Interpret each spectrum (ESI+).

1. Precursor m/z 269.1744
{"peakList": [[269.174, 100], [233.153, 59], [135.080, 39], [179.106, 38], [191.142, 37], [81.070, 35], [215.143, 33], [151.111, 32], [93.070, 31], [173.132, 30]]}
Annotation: Likely formula C15H24O4 ([M+H]+, ion C15H25O4+). RT = 2.3 min.
Peak formulas, by exact mass: 81.070 C6H9+; 93.070 C7H9+; 135.080 C9H11O+; 151.111 C10H15O+; 173.132 C13H17+; 179.106 C11H15O2+; 191.142 C13H19O+; 215.143 C15H19O+; 233.153 C15H21O2+; 269.174 C15H25O4+ precursor
Chance of each structure for C15H24O4 [M+H]+: Deoxydihydro-artemisinin, CC1CCC2C(C)C(O)OC3OC4(C)CCC1C32O4 8%; CC1CCC2C(C)COC3OC4(C)CCC1C32OO4 3%; none of these 89%

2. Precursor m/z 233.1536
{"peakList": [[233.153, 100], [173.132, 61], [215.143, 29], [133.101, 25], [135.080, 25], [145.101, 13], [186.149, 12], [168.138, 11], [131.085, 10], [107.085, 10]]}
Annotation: Ion formula C15H21O2+; adduct and structure open. RT = 2.3 min.
Peak formulas, by exact mass: 107.085 C8H11+; 131.085 C10H11+; 133.101 C10H13+; 135.080 C9H11O+; 145.101 C11H13+; 173.132 C13H17+; 215.143 C15H19O+; 233.153 C15H21O2+ precursor

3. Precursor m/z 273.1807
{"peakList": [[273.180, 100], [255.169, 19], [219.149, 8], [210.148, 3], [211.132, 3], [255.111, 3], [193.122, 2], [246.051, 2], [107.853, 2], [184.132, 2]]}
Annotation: Tentative composition C13H25N2O4+. RT = 2.4 min.
Peak formulas, by exact mass: 193.122 C12H17O2+; 210.148 C12H20NO2+; 211.132 C12H19O3+; 219.149 C13H19N2O+; 255.169 C13H23N2O3+; 273.180 C13H25N2O4+ precursor

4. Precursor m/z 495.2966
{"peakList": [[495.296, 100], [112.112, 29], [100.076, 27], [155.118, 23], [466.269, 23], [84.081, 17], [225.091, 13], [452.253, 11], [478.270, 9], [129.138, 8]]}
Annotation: Likely formula C28H38N4O4 ([M+H]+, ion C28H39N4O4+). Class: Macrolactams. RT = 2.5 min.
Peak formulas, by exact mass: 84.081 C5H10N+; 100.076 C5H10NO+; 112.112 C7H14N+; 129.138 C7H17N2+; 155.118 C8H15N2O+; 225.091 C15H13O2+; 452.253 C26H34N3O4+; 466.269 C27H36N3O4+; 478.270 C28H36N3O4+; 495.296 C28H39N4O4+ precursor
Chance of each structure for C28H38N4O4 [M+H]+: O=C1CC2NCCCNCCCCN(CCCN1)C(=O)CCc1ccc(O)c(c1)Oc1ccc2cc1 (in silico) 18%; none of these 82%

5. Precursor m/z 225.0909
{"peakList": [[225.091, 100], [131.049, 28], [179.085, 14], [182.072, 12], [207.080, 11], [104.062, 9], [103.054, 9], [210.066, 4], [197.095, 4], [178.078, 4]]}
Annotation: Ion formula C15H13O2+; adduct and structure open. RT = 2.5 min.
Peak formulas, by exact mass: 103.054 C8H7+; 104.062 C8H8+•; 131.049 C9H7O+; 178.078 C14H10+•; 179.085 C14H11+; 182.072 C13H10O+•; 207.080 C15H11O+; 210.066 C14H10O2+•; 225.091 C15H13O2+ precursor

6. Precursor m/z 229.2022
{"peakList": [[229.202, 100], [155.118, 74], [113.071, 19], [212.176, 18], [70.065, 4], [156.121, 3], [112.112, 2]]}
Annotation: Likely formula C11H24N4O ([M+H]+, ion C11H25N4O+). RT = 2.5 min.
Peak formulas, by exact mass: 70.065 C4H8N+; 113.071 C5H9N2O+; 155.118 C8H15N2O+; 212.176 C11H22N3O+; 229.202 C11H25N4O+ precursor
Chance of each structure for C11H24N4O [M+H]+: NCCCNCCCCN1CCCNC1=O (in silico) 15%; N-(3-aminopropyl)-N'-(3-isocyanatopropyl)butane-1,4-diamine, NCCCNCCCCNCCCN=C=O 3%; none of these 82%

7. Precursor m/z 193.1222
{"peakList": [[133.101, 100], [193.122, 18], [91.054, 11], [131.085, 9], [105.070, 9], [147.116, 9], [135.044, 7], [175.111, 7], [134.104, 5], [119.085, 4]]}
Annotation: Ion formula C12H17O2+; adduct and structure open. RT = 2.5 min.
Peak formulas, by exact mass: 91.054 C7H7+; 105.070 C8H9+; 131.085 C10H11+; 133.101 C10H13+; 135.044 C8H7O2+; 147.116 C11H15+; 175.111 C12H15O+; 193.122 C12H17O2+ precursor
Chance of each structure for C12H16O2 [M+H]+: CC(=O)OC1CC2CC1C1CC=CC21 11%; C=C(C)C1C=CC2(C)OC(=O)CC2C1 6%; none of these 83%

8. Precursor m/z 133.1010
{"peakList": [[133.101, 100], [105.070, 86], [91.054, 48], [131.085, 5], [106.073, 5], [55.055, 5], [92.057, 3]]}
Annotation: Ion formula C10H13+; adduct and structure open. RT = 2.5 min.
Peak formulas, by exact mass: 55.055 C4H7+; 91.054 C7H7+; 105.070 C8H9+; 133.101 C10H13+ precursor

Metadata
Sample origin: Mus musculus
Mass spectrometer: Q Exactive
Material: stool
Time: necropsy
Treatment: MV
Method: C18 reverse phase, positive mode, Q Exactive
Latitude and longitude as deposited: 42.06 N, 87.67 W
Sleep: ad libitum
Extract: methanol-water (1:1)
Strain: C57BL/6N
Project: ONR Primary - Stool
Repository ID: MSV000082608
